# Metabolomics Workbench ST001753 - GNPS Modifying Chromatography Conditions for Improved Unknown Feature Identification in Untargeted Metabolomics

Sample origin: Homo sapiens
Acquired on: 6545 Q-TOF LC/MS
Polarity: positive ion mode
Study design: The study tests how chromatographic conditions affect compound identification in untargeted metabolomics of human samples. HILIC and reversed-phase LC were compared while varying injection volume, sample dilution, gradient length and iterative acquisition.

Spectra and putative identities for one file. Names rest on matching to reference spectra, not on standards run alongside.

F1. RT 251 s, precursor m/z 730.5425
730.538=44(C40H77NO8P+ precursor)  185.076=3  184.073=100(C5H15NO4P+)
What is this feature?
Composition C40H77NO8P+; not identified further.

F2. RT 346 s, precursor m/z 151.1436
76.076=100(C3H10NO+)  59.073=29  58.065=10(C3H8N+)  45.034=2
What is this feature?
Composition C6H19N2O2+; not identified further.

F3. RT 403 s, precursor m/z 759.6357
759.634=24(C43H88N2O6P+ precursor)  185.074=4  184.072=100(C5H15NO4P+)
Which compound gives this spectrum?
C43H88N2O6P+; most likely C43H87N2O6P as [M+H]+. No structure assigned. Likely class: Sphingolipids.

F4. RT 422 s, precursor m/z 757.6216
757.621=22(C43H86N2O6P+ precursor)  184.073=100(C5H15NO4P+)
Annotation?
C43H86N2O6P+; most likely C43H85N2O6P as [M+H]+. No structure assigned.

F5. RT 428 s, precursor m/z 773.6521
773.649=34(C44H90N2O6P+ precursor)  184.073=100(C5H15NO4P+)  86.096=2
Best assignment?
Lipid SM 39:1;O2 (C44H89N2O6P, [M+H]+); chains and positions are not fixed.

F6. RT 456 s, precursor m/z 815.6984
815.697=44(C47H96N2O6P+ precursor)  185.076=6  184.073=100(C5H15NO4P+)
Best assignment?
Lipid SM 42:1;O2 (C47H95N2O6P, [M+H]+); chains and positions are not fixed.

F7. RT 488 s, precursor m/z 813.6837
813.683=44(C47H94N2O6P+ precursor)  185.075=3  184.073=100(C5H15NO4P+)
Best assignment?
Lipid SM 42:2;O2 (C47H93N2O6P, [M+H]+); chains and positions are not fixed.

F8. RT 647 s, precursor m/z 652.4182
652.416=69(C32H63NO10P+ precursor)  184.073=100(C5H15NO4P+)  86.095=4
Identity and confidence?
Composition C32H63NO10P+; not identified further. Likely class: Glycerophospholipids.

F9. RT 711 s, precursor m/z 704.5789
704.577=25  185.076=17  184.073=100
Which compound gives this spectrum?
No annotation.

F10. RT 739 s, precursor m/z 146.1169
100.111=2  87.963=2  87.078=4  87.044=100(C4H7O2+)  60.081=25(C3H10N+ protonated trimethylamine)  59.073=8
45.057=3  45.034=26(C2H5O+)  43.019=43(C2H3O+)
Identity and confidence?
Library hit: Deoxycarnitine; C7H15NO2; [M+H]+; C(CC(=O)[O-])C[N+](C)(C)C.

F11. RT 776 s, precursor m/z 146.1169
146.117=10(C7H16NO2+ precursor)  87.044=100(C4H7O2+)  86.032=8  60.081=46(C3H10N+ protonated trimethylamine)  45.058=2  45.034=29(C2H5O+)
43.018=54(C2H3O+)  41.039=3(C3H5+)
Identity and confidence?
[M+H]+, C7H15NO2, C[N+](C)(C)CCCC(=O)[O-], Deoxycarnitine [level 2]

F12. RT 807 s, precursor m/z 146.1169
146.117=6(C7H16NO2+ precursor)  87.044=100(C4H7O2+)  86.032=5  85.029=3  69.034=3  60.081=52(C3H10N+ protonated trimethylamine)
58.065=2(C3H8N+ dimethyliminium)  45.034=30(C2H5O+)  43.018=59(C2H3O+)
Best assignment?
Level 2: Deoxycarnitine | C7H16NO2 | [M]+ | C[N+](C)(C)CCCC(=O)O

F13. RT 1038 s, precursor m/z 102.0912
102.092=11(C5H12NO+ precursor)  77.039=6  71.072=5  70.064=3  59.073=100  58.066=97(C3H8N+ dimethyliminium)
57.936=3  44.050=4
What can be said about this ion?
C5H12NO, seen as [M]+; assigned to Glycine betaine aldehyde, C[N+](C)(C)CC=O.
Possible structures for C5H12NO [M]+ (probability): 0.93 Glycine betaine aldehyde, C[N+](C)(C)CC=O; 0.07 none of these

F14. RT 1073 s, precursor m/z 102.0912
102.091=22(C5H12NO+ precursor)  59.074=78  58.065=100(C3H8N+ dimethyliminium)  56.050=5(C3H6N+)  43.042=4  43.019=5(C2H3O+)
Best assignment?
C5H12NO, seen as [M]+; assigned to Glycine betaine aldehyde, C[N+](C)(C)CC=O.
Possible structures for C5H12NO [M]+ (probability): 0.94 Glycine betaine aldehyde, C[N+](C)(C)CC=O; 0.06 none of these

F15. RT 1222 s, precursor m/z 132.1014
117.058=8  104.057=6  86.097=71(C5H12N+)  78.041=4  71.059=3  70.063=2
69.069=26(C5H9+)  62.930=6  44.050=100(C2H6N+)  43.055=51(C3H7+)  41.040=8
Which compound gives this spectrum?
C6H13NO2, [M+H]+: Leucine or an isomer (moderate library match). CC(C)CC(N)C(=O)O

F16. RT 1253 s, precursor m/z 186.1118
186.112=100(C9H16NO3+ precursor)  168.101=41(C9H14NO2+)  150.090=3  130.159=27  126.091=73(C7H12NO+)  122.094=5
95.049=38(C6H7O+)  86.060=2  82.066=5(C5H8N+)  74.097=9(C4H12N+)  74.060=8(C3H8NO+)  70.064=4(C4H8N+)
69.071=3(C5H9+)  68.048=2  67.054=26(C5H7+)  65.040=2  57.071=17(C4H9+)  41.039=7(C3H5+)
What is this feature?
Composition C9H16NO3+; not identified further.

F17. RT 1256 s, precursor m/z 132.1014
86.097=90(C5H12N+)  78.039=4  77.040=2  70.064=7  69.069=13(C5H9+)  68.048=7
62.928=8  44.050=100(C2H6N+)  43.055=32  42.035=4  41.040=3
What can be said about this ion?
C6H13NO2, [M+H]+: Leucine or an isomer (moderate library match). C(C(C)C)C(N)C(=O)O

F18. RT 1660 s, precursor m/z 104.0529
77.038=10  61.011=100(C2H5S+)  60.082=28(C3H10N+)  56.050=11(C3H6N+)  45.986=2  45.057=4
45.034=32  44.021=11
What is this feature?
C4H10NS+; most likely C4H9NS as [M+H]+. No structure assigned.
Possible structures for C4H9NS [M+H]+ (probability): 0.09 1-(methylsulfanylmethyl)aziridine, CSCN1CC1; 0.05 CSCCC=N (in silico); 0.05 2-(aziridin-1-yl)ethanethiol, SCCN1CC1; 0.03 N-(methylsulfanylmethyl)ethenamine, C=CNCSC; 0.78 none of these

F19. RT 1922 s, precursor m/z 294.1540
276.142=59  258.133=77(C12H20NO5+)  230.138=100(C11H20NO4+)  221.159=31  215.983=15  212.125=19
210.112=25(C11H16NO3+)  207.093=12  194.111=17  161.067=28  144.103=16(C7H14NO2+)  142.044=11
132.101=42  89.060=14(C4H9O2+)  86.095=24  85.028=24(C4H5O2+)  71.086=17(C5H11+)  69.033=28(C4H5O+)
What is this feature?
C12H24NO7+; most likely C12H23NO7 as [M+H]+. No structure assigned.

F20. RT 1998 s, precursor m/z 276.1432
258.133=37(C12H20NO5+)  230.138=63(C11H20NO4+)  212.129=83(C11H18NO3+)  210.109=24  194.113=21  164.105=24
161.065=20  145.984=23(C4H2O6+•)  144.101=70  143.056=18  127.037=20  99.046=37
97.029=26(C5H5O2+)  87.046=20  86.096=100(C5H12N+)  81.033=23(C5H5O+)  59.038=24  58.066=23(C3H8N+)
What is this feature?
Composition C12H22NO6+; not identified further. Likely class: Carboxylic acids and derivatives.

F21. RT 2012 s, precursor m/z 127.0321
127.034=36(C5H7N2S+ precursor)  100.047=3  100.019=31  85.004=3  84.986=24(C2HN2S+)  83.063=23
69.057=100  69.035=12  68.050=83(C4H6N+)  60.056=10  56.050=22(C3H6N+)  43.043=22
43.018=5
Which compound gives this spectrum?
C5H7N2S+; most likely C5H6N2S as [M+H]+. No structure assigned.
Possible structures for C5H6N2S [M+H]+ (probability): 0.39 4-ethenyl-1,3-dihydroimidazole-2-thione, C=Cc1c[nH]c(=S)[nH]1; 0.61 none of these

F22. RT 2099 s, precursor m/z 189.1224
189.120=4  172.085=6  144.069=11  105.066=2  72.081=100(C4H10N+)  70.065=14(C4H8N+)
64.927=10  58.064=27(C3H8N+)  55.053=6(C4H7+)
What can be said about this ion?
C8H17N2O3+; most likely C8H16N2O3 as [M+H]+. No structure assigned.
Possible structures for C8H16N2O3 [M+H]+ (probability): 0.20 Val-L-Ala, CC(NC(=O)C(N)C(C)C)C(=O)O; 0.07 Ala-Val, CC(N)C(=O)NC(C(=O)O)C(C)C; 0.73 none of these

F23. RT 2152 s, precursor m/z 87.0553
70.065=8  58.005=3  44.050=100(C2H6N+)  44.013=4(CH2NO+)  43.016=3  42.033=11(C2H4N+)
Which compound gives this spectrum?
C3H7N2O+; most likely C3H6N2O as [M+H]+. No structure assigned.
Possible structures for C3H6N2O [M+H]+ (probability): 0.18 1-methyl-1,3-diazetidin-2-one, CN1CNC1=O; 0.11 2-Imidazolidinone, O=C1NCCN1; 0.71 none of these

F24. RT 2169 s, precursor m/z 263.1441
217.124=11  132.076=100(C4H10N3O2+)  121.048=5  90.055=33(C3H8NO2+)  84.078=2  73.083=5
72.081=7(C4H10N+)  70.039=6  44.050=13(C2H6N+)
Which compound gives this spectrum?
Composition C8H19N6O4+; not identified further.

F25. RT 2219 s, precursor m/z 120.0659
103.056=11  102.055=3  94.039=5  91.052=7  84.042=4  74.060=3
74.007=10  62.981=7  60.908=4  57.034=16(C3H5O+)  56.050=100(C3H6N+)
Annotation?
C4H10NO3+; most likely C4H9NO3 as [M+H]+. No structure assigned. Likely class: Carboxylic acids and derivatives.
Possible structures for C4H9NO3 [M+H]+ (probability): 0.37 threonine, CC(O)C(N)C(=O)O; 0.06 3-amino-3-hydroxy-2-methylpropanoic acid, CC(C(=O)O)C(N)O; 0.04 2-hydroxy-4-aminobutanoate, NCCC(O)C(=O)O; 0.04 Homoserine, NC(CCO)C(=O)O; 0.49 none of these

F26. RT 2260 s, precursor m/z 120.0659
102.089=5  77.999=4  74.060=43(C3H8NO+)  65.037=2  57.034=3(C3H5O+)  56.050=100(C3H6N+)
55.054=10
What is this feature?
[M+H]+, C4H9NO3, CC(O)C(N)C(=O)O, threonine [level 2]

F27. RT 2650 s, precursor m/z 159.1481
100.076=67(C5H10NO+)  83.049=100(C5H7O+)  72.081=10(C4H10N+)  58.065=8(C3H8N+)  55.054=52(C4H7+)
Identity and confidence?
Composition C8H19N2O+; not identified further.
Possible structures for C8H19N2O [M]+ (probability): 0.07 (5-amino-5-oxopentyl)-trimethylazanium, C[N+](C)(C)CCCCC(N)=O; 0.04 (5-amino-5-oxopentan-2-yl)-trimethylazanium, CC(CCC(N)=O)[N+](C)(C)C; 0.03 CC(CC(N)=O)C[N+](C)(C)C (in silico); 0.86 none of these

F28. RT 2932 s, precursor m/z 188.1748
188.174=41(C9H22N3O+ precursor)  171.150=53(C9H19N2O+)  114.092=79(C6H12NO+)  112.111=77(C7H14N+)  110.095=13  104.071=10
97.967=26  84.112=8  84.081=28(C5H10N+)  80.030=13  72.081=16(C4H10N+)  72.043=6
60.043=6  58.065=100(C3H8N+)  56.051=16
What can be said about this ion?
Formula C9H21N3O, ion [M+H]+. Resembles N8-Acetylspermidine (CC(O)=NCCCCNCCCN) but not peak for peak; possibly an isomer.

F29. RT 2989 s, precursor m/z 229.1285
229.128=6(C9H17N4O3+ precursor)  197.036=4  184.080=5  166.097=26(C8H12N3O+)  116.070=18(C5H10NO2+)  114.064=26
96.088=11  82.065=12(C5H8N+)  70.089=4  70.065=100(C4H8N+)  61.045=2  58.066=10(C3H8N+)
55.055=24  44.050=34(C2H6N+)  42.033=4
Identity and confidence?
C9H17N4O3+; most likely C9H16N4O3 as [M+H]+. No structure assigned. Likely class: Carboxylic acids and derivatives.
Possible structures for C9H16N4O3 [M+H]+ (probability): 0.22 CC1NC(=NCCCC(N)C(=O)O)N=C1O; 0.05 CN1CC(=O)NC1=NCCCC(N)C(=O)O (in silico); 0.04 CC1N=C(NC(CCCN)C(=O)O)NC1=O; 0.69 none of these
